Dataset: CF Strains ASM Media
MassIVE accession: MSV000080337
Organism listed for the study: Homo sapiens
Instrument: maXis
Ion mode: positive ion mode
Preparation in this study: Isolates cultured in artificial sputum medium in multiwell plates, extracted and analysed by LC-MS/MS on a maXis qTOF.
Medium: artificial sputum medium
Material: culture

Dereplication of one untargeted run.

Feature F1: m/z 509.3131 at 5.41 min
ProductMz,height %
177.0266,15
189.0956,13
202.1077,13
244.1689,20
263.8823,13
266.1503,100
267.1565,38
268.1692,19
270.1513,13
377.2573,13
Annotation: The ion is C32H42N2NaO2+. Another ion of the same compound would help confirm this. Estimated probability 0.90.

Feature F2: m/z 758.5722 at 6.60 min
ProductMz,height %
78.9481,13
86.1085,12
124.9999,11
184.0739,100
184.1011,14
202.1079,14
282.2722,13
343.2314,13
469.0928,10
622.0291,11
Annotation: [M+H]+ of PC 34:2, C42H80NO8P (rule-based lipid annotation). Sum composition; the individual chains are not resolved.

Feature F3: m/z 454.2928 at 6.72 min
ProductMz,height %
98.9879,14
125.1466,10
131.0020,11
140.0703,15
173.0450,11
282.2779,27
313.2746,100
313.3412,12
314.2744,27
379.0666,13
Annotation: [M+H]+ of LPE 16:0, C21H44NO7P (rule-based lipid annotation). Branching and the place of the chain on the backbone are not determined.

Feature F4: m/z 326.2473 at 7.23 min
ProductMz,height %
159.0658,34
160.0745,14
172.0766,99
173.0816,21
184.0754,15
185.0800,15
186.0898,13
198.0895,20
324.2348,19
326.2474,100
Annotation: C22H32NO+; most likely C22H31NO as [M+H]+. No structure assigned. Likely class: Quinolines and derivatives. Estimated probability 0.91.
Chance of each structure for C22H31NO [M+H]+: 2-[(E)-tridec-4-enyl]-1H-quinolin-4-one, CCCCCCCCC=CCCCc1cc(=O)c2ccccc2[nH]1: 30%; other: 70%

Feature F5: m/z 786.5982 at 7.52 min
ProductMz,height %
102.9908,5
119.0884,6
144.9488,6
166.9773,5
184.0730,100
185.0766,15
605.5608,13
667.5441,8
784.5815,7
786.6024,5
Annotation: Fragment formulas: 667.5441 C40H76O5P+, 184.0730 C5H15NO4P+. PC 36:2, C44H84NO8P, [M+H]+; phosphatidylcholine by its class-specific fragments.

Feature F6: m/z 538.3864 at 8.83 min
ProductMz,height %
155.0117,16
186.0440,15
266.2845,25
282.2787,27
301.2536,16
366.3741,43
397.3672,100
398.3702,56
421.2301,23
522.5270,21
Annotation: Fragment formulas: 397.3672 C25H49O3+, 366.3741 C24H48NO+, 282.2787 C18H36NO+, 266.2845 C18H36N+. Level 3: LPE 22:0 | C27H56NO7P | [M+H]+. Branching and the place of the chain on the backbone are not determined.

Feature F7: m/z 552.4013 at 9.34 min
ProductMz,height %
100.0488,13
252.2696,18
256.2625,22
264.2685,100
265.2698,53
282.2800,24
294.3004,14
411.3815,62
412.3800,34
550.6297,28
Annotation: Peaks explained: 412.3800 C25H50NO3+, 411.3815 C26H51O3+, 264.2685 C18H34N+. Level 3: LPE 23:0 | C28H58NO7P | [M+H]+. The spectrum gives chain length, not branching or attachment site.

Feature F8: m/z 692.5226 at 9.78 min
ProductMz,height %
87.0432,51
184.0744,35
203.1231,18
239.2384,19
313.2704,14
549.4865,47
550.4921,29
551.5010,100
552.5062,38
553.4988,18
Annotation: Fragment formulas: 551.5010 C35H67O4+, 550.4921 C31H69NO4P+, 549.4865 C35H65O4+, 239.2384 C16H31O+, 87.0432 C4H7O2+. The ion is C37H75NO8P+. Likely class: Glycerophospholipids. Estimated probability 1.00.

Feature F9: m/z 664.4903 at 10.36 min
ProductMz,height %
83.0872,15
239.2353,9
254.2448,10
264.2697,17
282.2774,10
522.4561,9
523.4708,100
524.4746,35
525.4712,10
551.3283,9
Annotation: Fragment formulas: 523.4708 C33H63O4+, 282.2774 C18H36NO+, 264.2697 C18H34N+. Level 3: PE 30:0 | C35H70NO8P | [M+H]+. Sum composition; the individual chains are not resolved.

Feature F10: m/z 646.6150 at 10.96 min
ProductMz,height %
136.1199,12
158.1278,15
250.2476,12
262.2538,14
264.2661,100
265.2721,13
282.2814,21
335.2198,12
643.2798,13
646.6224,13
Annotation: Head-group and chain ions give ceramide: Cer 18:1;O2/24:2, C42H79NO3, [M+H]+.

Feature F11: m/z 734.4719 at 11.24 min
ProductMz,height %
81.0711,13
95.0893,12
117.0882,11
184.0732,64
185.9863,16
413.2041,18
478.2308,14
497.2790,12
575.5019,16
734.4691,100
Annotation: Assigned ions: 575.5019 C37H67O4+, 184.0732 C5H15NO4P+, 81.0711 C6H9+. The ion is best explained as C41H69NO8P+.

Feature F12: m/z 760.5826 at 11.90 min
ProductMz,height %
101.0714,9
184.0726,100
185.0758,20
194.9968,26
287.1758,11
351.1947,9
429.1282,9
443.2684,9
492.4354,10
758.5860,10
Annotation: Assigned ions: 287.1758 C15H28O3P+, 184.0726 C5H15NO4P+. phosphatidylcholine; PC 34:1; C42H82NO8P; [M+H]+.

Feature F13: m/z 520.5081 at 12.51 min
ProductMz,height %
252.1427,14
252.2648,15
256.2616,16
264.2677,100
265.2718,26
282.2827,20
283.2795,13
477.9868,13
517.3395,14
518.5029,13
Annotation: Fragments: 264.2677 C18H34N+, 256.2616 C16H34NO+. Head-group and chain ions give ceramide: Cer 18:1;O2/16:0, C34H67NO3, [M+H-H2O]+. Double-bond positions are not determined.
